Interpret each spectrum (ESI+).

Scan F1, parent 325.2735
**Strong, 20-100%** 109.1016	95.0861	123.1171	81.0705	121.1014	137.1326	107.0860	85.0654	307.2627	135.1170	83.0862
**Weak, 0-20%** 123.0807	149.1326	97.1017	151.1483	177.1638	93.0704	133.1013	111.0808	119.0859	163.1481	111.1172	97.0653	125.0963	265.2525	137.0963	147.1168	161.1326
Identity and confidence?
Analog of FA 20:2; mass difference +15.9949, +O. Likely C20H36O3, observed as [M+H]+. Reads as an extra oxygen (hydroxylated or oxidized form). The formula is firmer than the structure. tR 10.7 min.
Fragment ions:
  81.0705 C6H9+
  83.0862 C6H11+
  85.0654 C5H9O+
  93.0704 C7H9+
  95.0861 C7H11+
  97.0653 C6H9O+
  97.1017 C7H13+
  107.0860 C8H11+
  109.1016 C8H13+
  111.0808 C7H11O+
  111.1172 C8H15+
  119.0859 C9H11+
  123.1171 C9H15+
  125.0963 C8H13O+
  137.1326 C10H17+
  147.1168 C11H15+
  149.1326 C11H17+
  151.1483 C11H19+
  161.1326 C12H17+
  163.1481 C12H19+
  177.1638 C13H21+

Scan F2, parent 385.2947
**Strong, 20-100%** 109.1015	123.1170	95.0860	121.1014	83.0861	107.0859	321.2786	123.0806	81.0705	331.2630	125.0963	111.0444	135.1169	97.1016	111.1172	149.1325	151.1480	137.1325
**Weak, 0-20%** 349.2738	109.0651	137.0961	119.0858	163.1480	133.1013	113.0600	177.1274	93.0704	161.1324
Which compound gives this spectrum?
Likely formula C22H40O5 ([M+H]+, ion C22H41O5+). tR 10.2 min.
Fragment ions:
  81.0705 C6H9+
  83.0861 C6H11+
  93.0704 C7H9+
  95.0860 C7H11+
  97.1016 C7H13+
  107.0859 C8H11+
  109.0651 C7H9O+
  109.1015 C8H13+
  111.0444 C6H7O2+
  111.1172 C8H15+
  113.0600 C6H9O2+
  119.0858 C9H11+
  123.1170 C9H15+
  125.0963 C8H13O+
  137.1325 C10H17+
  149.1325 C11H17+
  151.1480 C11H19+
  161.1324 C12H17+
  163.1480 C12H19+
  177.1274 C12H17O+
  321.2786 C21H37O2+ loss of CH2O2 + H2O
  331.2630 C22H35O2+ loss of 3 H2O
  349.2738 C22H37O3+ loss of 2 H2O

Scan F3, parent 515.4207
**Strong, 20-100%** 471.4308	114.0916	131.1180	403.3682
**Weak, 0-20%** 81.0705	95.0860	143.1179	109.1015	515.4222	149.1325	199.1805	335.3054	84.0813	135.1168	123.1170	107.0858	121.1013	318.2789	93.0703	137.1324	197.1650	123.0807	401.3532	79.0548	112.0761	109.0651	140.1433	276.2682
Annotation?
Likely formula C32H54N2O3 ([M+H]+, ion C32H55N2O3+). tR 10.1 min.
Fragment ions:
  81.0705 C6H9+
  84.0813 C5H10N+
  93.0703 C7H9+
  95.0860 C7H11+
  107.0858 C8H11+
  109.1015 C8H13+
  114.0916 C6H12NO+
  123.1170 C9H15+
  131.1180 C6H15N2O+
  143.1179 C7H15N2O+
  149.1325 C11H17+
  199.1805 C11H23N2O+
  403.3682 C26H47N2O+
  471.4308 C31H55N2O+ loss of CO2
  515.4222 C32H55N2O3+ (precursor)

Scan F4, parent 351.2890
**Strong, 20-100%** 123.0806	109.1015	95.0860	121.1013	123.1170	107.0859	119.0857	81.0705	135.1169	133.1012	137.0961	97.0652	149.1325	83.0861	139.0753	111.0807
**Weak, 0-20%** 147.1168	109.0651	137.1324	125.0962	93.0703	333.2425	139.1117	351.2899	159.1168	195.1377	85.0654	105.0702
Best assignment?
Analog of FA 20:3; mass difference +44.0262, +C2H4O. Formula C22H38O3, [M+H]+. The formula is firmer than the structure. tR 10.4 min.
Fragment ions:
  81.0705 C6H9+
  83.0861 C6H11+
  85.0654 C5H9O+
  93.0703 C7H9+
  95.0860 C7H11+
  97.0652 C6H9O+
  105.0702 C8H9+
  107.0859 C8H11+
  109.1015 C8H13+
  111.0807 C7H11O+
  119.0857 C9H11+
  123.1170 C9H15+
  125.0962 C8H13O+
  137.1324 C10H17+
  139.1117 C9H15O+
  147.1168 C11H15+
  149.1325 C11H17+
  159.1168 C12H15+
  195.1377 C12H19O2+
  351.2899 C22H39O3+ (precursor)

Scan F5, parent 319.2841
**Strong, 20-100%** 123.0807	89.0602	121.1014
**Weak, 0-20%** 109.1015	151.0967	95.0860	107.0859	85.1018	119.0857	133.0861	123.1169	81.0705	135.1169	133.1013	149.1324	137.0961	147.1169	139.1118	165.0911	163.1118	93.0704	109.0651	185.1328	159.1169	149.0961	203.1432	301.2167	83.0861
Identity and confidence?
Ion formula C18H39O4+; adduct and structure open. tR 10.9 min.
Fragment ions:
  81.0705 C6H9+
  83.0861 C6H11+
  85.1018 C6H13+
  93.0704 C7H9+
  95.0860 C7H11+
  107.0859 C8H11+
  109.0651 C7H9O+
  109.1015 C8H13+
  119.0857 C9H11+
  123.1169 C9H15+
  139.1118 C9H15O+
  147.1169 C11H15+
  149.1324 C11H17+
  151.0967 C6H15O4+

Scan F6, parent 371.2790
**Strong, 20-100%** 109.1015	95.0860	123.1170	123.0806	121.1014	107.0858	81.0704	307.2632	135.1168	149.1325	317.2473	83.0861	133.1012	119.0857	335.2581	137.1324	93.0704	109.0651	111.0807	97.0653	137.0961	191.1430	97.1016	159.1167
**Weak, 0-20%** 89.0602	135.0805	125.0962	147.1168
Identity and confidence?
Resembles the [M+H]+ spectrum of MG 18:3 (m/z 353.2686); the precursor differs by +H2O. That gives C21H39O5+. The scaffold is a hypothesis. tR 10.1 min.
Fragment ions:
  81.0704 C6H9+
  83.0861 C6H11+
  93.0704 C7H9+
  95.0860 C7H11+
  97.0653 C6H9O+
  97.1016 C7H13+
  107.0858 C8H11+
  109.0651 C7H9O+
  109.1015 C8H13+
  111.0807 C7H11O+
  119.0857 C9H11+
  123.1170 C9H15+
  125.0962 C8H13O+
  137.1324 C10H17+
  147.1168 C11H15+
  149.1325 C11H17+
  159.1167 C12H15+
  191.1430 C13H19O+

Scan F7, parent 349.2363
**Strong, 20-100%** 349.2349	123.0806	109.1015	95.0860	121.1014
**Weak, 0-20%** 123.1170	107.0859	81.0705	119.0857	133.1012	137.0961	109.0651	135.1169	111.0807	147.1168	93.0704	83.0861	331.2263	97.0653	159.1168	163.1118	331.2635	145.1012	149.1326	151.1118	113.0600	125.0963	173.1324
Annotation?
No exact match. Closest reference: FA 18:3;O2 ([M+H-H2O]+ 293.2111), shifted by +56.0262 (+C3H4O). That gives C21H33O4+. The scaffold is a hypothesis. tR 10.2 min.
Fragment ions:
  81.0705 C6H9+
  83.0861 C6H11+
  93.0704 C7H9+
  95.0860 C7H11+
  97.0653 C6H9O+
  107.0859 C8H11+
  109.0651 C7H9O+
  109.1015 C8H13+
  111.0807 C7H11O+
  113.0600 C6H9O2+
  119.0857 C9H11+
  123.1170 C9H15+
  125.0963 C8H13O+
  147.1168 C11H15+
  151.1118 C10H15O+
  159.1168 C12H15+
  163.1118 C11H15O+
  349.2349 C21H33O4+ (precursor)

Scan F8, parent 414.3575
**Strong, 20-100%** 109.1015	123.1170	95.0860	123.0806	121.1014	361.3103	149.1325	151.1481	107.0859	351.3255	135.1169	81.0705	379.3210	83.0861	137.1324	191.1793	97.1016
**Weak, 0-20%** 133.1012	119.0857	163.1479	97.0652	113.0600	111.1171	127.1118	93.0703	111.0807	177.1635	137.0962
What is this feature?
Ion formula C24H48NO4+; adduct and structure open. tR 10.6 min.
Fragment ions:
  81.0705 C6H9+
  83.0861 C6H11+
  93.0703 C7H9+
  95.0860 C7H11+
  97.0652 C6H9O+
  97.1016 C7H13+
  107.0859 C8H11+
  109.1015 C8H13+
  111.0807 C7H11O+
  111.1171 C8H15+
  113.0600 C6H9O2+
  119.0857 C9H11+
  123.1170 C9H15+
  127.1118 C8H15O+
  137.1324 C10H17+
  149.1325 C11H17+
  151.1481 C11H19+
  163.1479 C12H19+
  177.1635 C13H21+
  191.1793 C14H23+
  361.3103 C24H41O2+ loss of 2 H2O + NH3
  379.3210 C24H43O3+ loss of H2O + NH3

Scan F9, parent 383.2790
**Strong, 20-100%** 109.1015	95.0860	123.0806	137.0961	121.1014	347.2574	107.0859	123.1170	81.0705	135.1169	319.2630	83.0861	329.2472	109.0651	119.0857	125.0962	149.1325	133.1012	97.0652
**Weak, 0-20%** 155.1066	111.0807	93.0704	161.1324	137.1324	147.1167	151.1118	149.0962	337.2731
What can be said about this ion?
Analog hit: Muronic acid | C=C1C(=O)OC(CCCCCCCCCCCCCC(C)=O)C1C(=O)O | [M+H]+ | delta +16.0313 | +CH4. Likely C22H38O5, observed as [M+H]+. Treat the relationship as a lead only. tR 10.0 min.
Fragment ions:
  81.0705 C6H9+
  83.0861 C6H11+
  93.0704 C7H9+
  95.0860 C7H11+
  97.0652 C6H9O+
  107.0859 C8H11+
  109.0651 C7H9O+
  109.1015 C8H13+
  111.0807 C7H11O+
  119.0857 C9H11+
  123.1170 C9H15+
  125.0962 C8H13O+
  137.1324 C10H17+
  147.1167 C11H15+
  149.0962 C10H13O+
  149.1325 C11H17+
  151.1118 C10H15O+
  161.1324 C12H17+
  319.2630 C21H35O2+ loss of CH2O2 + H2O

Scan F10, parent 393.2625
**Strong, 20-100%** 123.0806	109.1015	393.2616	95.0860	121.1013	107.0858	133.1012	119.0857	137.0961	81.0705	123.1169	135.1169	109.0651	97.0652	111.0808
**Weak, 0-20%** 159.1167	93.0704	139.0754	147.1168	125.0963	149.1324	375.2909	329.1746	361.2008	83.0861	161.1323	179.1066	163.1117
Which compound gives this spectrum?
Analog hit: 5-[5-(acetyloxymethyl)-1,2,4a-trimethyl-7-oxo-3,4,8,8a-tetrahydro-2H-naphthalen-1-yl]-3-methylpentanoic acid | CC(=O)OCC1=CC(=O)CC2C1(C)CCC(C)C2(C)CCC(C)CC(=O)O | [M+H]+ | delta +14.0157 | +CH2. Formula C23H36O5, [M+H]+. The formula is firmer than the structure. tR 10.2 min.
Fragment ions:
  81.0705 C6H9+
  83.0861 C6H11+
  93.0704 C7H9+
  95.0860 C7H11+
  97.0652 C6H9O+
  107.0858 C8H11+
  109.0651 C7H9O+
  109.1015 C8H13+
  111.0808 C7H11O+
  119.0857 C9H11+
  123.1169 C9H15+
  147.1168 C11H15+
  149.1324 C11H17+
  159.1167 C12H15+
  161.1323 C12H17+
  163.1117 C11H15O+
  393.2616 C23H37O5+ (precursor)

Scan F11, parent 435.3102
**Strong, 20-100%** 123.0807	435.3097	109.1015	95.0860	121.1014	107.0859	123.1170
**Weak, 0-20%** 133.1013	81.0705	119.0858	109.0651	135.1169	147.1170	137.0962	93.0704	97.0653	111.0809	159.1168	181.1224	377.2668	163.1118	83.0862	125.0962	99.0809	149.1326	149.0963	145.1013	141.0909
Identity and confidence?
Tentative composition C26H43O5+. tR 10.6 min.
Fragment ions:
  81.0705 C6H9+
  83.0862 C6H11+
  93.0704 C7H9+
  95.0860 C7H11+
  97.0653 C6H9O+
  99.0809 C6H11O+
  107.0859 C8H11+
  109.0651 C7H9O+
  109.1015 C8H13+
  111.0809 C7H11O+
  119.0858 C9H11+
  123.1170 C9H15+
  125.0962 C8H13O+
  141.0909 C8H13O2+
  147.1170 C11H15+
  149.0963 C10H13O+
  149.1326 C11H17+
  159.1168 C12H15+
  163.1118 C11H15O+
  181.1224 C11H17O2+
  435.3097 C26H43O5+ (precursor)

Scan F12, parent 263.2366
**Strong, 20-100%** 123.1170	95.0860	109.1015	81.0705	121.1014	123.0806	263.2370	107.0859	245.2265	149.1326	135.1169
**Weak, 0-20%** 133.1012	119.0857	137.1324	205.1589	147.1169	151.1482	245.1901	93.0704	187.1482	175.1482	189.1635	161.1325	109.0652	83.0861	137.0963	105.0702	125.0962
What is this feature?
Ion formula C18H31O+; adduct and structure open. tR 10.4 min.
Fragment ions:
  81.0705 C6H9+
  83.0861 C6H11+
  93.0704 C7H9+
  95.0860 C7H11+
  105.0702 C8H9+
  107.0859 C8H11+
  109.0652 C7H9O+
  109.1015 C8H13+
  119.0857 C9H11+
  123.1170 C9H15+
  125.0962 C8H13O+
  137.1324 C10H17+
  147.1169 C11H15+
  149.1326 C11H17+
  151.1482 C11H19+
  161.1325 C12H17+
  175.1482 C13H19+ loss of C5H12O
  189.1635 C14H21+ loss of C4H10O
  205.1589 C14H21O+ loss of C4H10
  245.2265 C18H29+ loss of H2O
  263.2370 C18H31O+ (precursor)

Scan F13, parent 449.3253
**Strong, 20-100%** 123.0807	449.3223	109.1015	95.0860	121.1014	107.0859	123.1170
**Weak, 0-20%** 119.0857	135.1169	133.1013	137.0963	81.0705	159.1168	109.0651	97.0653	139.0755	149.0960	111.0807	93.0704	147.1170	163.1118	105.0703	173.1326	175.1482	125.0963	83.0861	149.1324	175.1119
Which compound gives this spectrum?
Ion formula C27H45O5+; adduct and structure open. Another ion of the same compound would help confirm this. tR 10.8 min.
Fragment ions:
  81.0705 C6H9+
  83.0861 C6H11+
  93.0704 C7H9+
  95.0860 C7H11+
  97.0653 C6H9O+
  105.0703 C8H9+
  107.0859 C8H11+
  109.0651 C7H9O+
  109.1015 C8H13+
  111.0807 C7H11O+
  119.0857 C9H11+
  123.1170 C9H15+
  125.0963 C8H13O+
  139.0755 C8H11O2+
  147.1170 C11H15+
  149.0960 C10H13O+
  149.1324 C11H17+
  159.1168 C12H15+
  163.1118 C11H15O+
  173.1326 C13H17+
  175.1119 C12H15O+
  175.1482 C13H19+
  449.3223 C27H45O5+ (precursor)

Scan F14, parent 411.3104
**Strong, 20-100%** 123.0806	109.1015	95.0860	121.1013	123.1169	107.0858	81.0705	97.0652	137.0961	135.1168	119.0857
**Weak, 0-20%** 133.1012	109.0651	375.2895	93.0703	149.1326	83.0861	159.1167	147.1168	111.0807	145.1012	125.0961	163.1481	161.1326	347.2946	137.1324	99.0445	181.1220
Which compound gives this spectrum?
Likely formula C24H42O5 ([M+H]+, ion C24H43O5+). tR 10.4 min.
Fragment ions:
  81.0705 C6H9+
  83.0861 C6H11+
  93.0703 C7H9+
  95.0860 C7H11+
  97.0652 C6H9O+
  99.0445 C5H7O2+
  107.0858 C8H11+
  109.0651 C7H9O+
  109.1015 C8H13+
  111.0807 C7H11O+
  119.0857 C9H11+
  123.1169 C9H15+
  125.0961 C8H13O+
  137.1324 C10H17+
  147.1168 C11H15+
  149.1326 C11H17+
  159.1167 C12H15+
  161.1326 C12H17+
  163.1481 C12H19+
  181.1220 C11H17O2+
  347.2946 C23H39O2+ loss of CH2O2 + H2O
  375.2895 C24H39O3+ loss of 2 H2O

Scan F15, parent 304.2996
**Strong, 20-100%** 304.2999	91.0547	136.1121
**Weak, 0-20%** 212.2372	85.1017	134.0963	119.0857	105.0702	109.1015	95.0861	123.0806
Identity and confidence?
Likely formula C21H38N ([M]+, ion C21H38N+). tR 10.0 min.
Candidates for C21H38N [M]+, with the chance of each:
  Benzododecinium, CCCCCCCCCCCC[N+](C)(C)Cc1ccccc1: 30%
  benzyl-dodecan-2-yl-dimethylazanium, CCCCCCCCCCC(C)[N+](C)(C)Cc1ccccc1: 5%
  something else: 65%
Fragment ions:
  91.0547 C7H7+
  136.1121 C9H14N+
  212.2372 C14H30N+ loss of C7H8
  304.2999 C21H38N+ (precursor)

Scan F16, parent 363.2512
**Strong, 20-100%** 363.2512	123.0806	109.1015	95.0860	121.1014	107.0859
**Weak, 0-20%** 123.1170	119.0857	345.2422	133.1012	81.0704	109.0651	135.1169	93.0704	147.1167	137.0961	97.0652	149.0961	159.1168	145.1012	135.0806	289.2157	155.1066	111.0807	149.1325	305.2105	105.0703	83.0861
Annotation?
Ion formula C20H36NaO4+; adduct and structure open. Another ion of the same compound would help confirm this. tR 10.2 min.
Fragment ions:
  81.0704 C6H9+
  83.0861 C6H11+
  93.0704 C7H9+
  95.0860 C7H11+
  97.0652 C6H9O+
  105.0703 C8H9+
  107.0859 C8H11+
  109.0651 C7H9O+
  109.1015 C8H13+
  111.0807 C7H11O+
  119.0857 C9H11+
  123.1170 C9H15+
  147.1167 C11H15+
  149.0961 C10H13O+
  149.1325 C11H17+
  155.1066 C9H15O2+
  159.1168 C12H15+
  363.2512 C20H36NaO4+ (precursor)

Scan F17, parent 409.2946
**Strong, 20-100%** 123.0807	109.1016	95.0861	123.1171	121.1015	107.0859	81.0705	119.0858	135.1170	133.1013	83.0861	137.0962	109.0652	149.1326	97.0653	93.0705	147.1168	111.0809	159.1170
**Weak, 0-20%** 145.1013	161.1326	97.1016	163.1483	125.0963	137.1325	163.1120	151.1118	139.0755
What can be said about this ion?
Ion formula C24H41O5+; adduct and structure open. tR 10.7 min.
Fragment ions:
  81.0705 C6H9+
  83.0861 C6H11+
  93.0705 C7H9+
  95.0861 C7H11+
  97.0653 C6H9O+
  97.1016 C7H13+
  107.0859 C8H11+
  109.0652 C7H9O+
  109.1016 C8H13+
  111.0809 C7H11O+
  119.0858 C9H11+
  123.1171 C9H15+
  125.0963 C8H13O+
  137.1325 C10H17+
  139.0755 C8H11O2+
  147.1168 C11H15+
  149.1326 C11H17+
  151.1118 C10H15O+
  159.1170 C12H15+
  161.1326 C12H17+
  163.1120 C11H15O+
  163.1483 C12H19+

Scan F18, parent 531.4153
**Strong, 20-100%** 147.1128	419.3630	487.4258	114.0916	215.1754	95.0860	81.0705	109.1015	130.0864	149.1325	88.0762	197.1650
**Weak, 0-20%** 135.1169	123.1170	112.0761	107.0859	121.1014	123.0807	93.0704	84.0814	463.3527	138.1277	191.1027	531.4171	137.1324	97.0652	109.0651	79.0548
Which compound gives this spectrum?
Ion formula C32H55N2O4+; adduct and structure open. Likely class: Prenol lipids. tR 10.1 min.
Fragment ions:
  79.0548 C6H7+
  81.0705 C6H9+
  84.0814 C5H10N+
  88.0762 C4H10NO+
  93.0704 C7H9+
  95.0860 C7H11+
  97.0652 C6H9O+
  107.0859 C8H11+
  109.0651 C7H9O+
  109.1015 C8H13+
  112.0761 C6H10NO+
  114.0916 C6H12NO+
  123.1170 C9H15+
  130.0864 C6H12NO2+
  137.1324 C10H17+
  138.1277 C9H16N+
  147.1128 C6H15N2O2+
  149.1325 C11H17+
  191.1027 C7H15N2O4+
  197.1650 C11H21N2O+
  215.1754 C11H23N2O2+
  419.3630 C26H47N2O2+
  487.4258 C31H55N2O2+ loss of CO2
  531.4171 C32H55N2O4+ (precursor)

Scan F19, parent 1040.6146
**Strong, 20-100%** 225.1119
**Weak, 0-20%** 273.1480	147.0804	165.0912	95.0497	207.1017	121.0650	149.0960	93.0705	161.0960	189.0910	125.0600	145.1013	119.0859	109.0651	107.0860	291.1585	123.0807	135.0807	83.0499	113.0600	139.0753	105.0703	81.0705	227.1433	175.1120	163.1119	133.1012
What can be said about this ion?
Likely formula C54H86O18 ([M+NH4]+, ion C54H90NO18+). tR 10.3 min.
Fragment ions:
  81.0705 C6H9+
  83.0499 C5H7O+
  93.0705 C7H9+
  95.0497 C6H7O+
  105.0703 C8H9+
  107.0860 C8H11+
  109.0651 C7H9O+
  113.0600 C6H9O2+
  119.0859 C9H11+
  121.0650 C8H9O+
  125.0600 C7H9O2+
  139.0753 C8H11O2+
  147.0804 C10H11O+
  149.0960 C10H13O+
  161.0960 C11H13O+
  163.1119 C11H15O+
  165.0912 C10H13O2+
  175.1120 C12H15O+
  189.0910 C12H13O2+
  207.1017 C12H15O3+
  225.1119 C12H17O4+
  227.1433 C16H19O+

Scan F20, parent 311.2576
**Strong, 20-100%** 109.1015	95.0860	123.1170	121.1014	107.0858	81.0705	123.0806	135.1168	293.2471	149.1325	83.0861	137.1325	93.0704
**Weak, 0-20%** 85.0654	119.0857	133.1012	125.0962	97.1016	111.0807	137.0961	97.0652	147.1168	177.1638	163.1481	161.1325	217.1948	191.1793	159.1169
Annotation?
Ion formula C19H35O3+; adduct and structure open. tR 10.5 min.
Fragment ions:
  81.0705 C6H9+
  83.0861 C6H11+
  85.0654 C5H9O+
  93.0704 C7H9+
  95.0860 C7H11+
  97.0652 C6H9O+
  97.1016 C7H13+
  107.0858 C8H11+
  109.1015 C8H13+
  111.0807 C7H11O+
  119.0857 C9H11+
  123.1170 C9H15+
  125.0962 C8H13O+
  137.1325 C10H17+
  147.1168 C11H15+
  149.1325 C11H17+
  159.1169 C12H15+
  161.1325 C12H17+
  163.1481 C12H19+
  177.1638 C13H21+
  191.1793 C14H23+
  217.1948 C16H25+ loss of C3H10O3

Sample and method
Source given for the study: environmental samples
Mass spectrometer: Q Exactive
Extract: PPL solid-phase extraction
Material: seawater dissolved organic matter
Project: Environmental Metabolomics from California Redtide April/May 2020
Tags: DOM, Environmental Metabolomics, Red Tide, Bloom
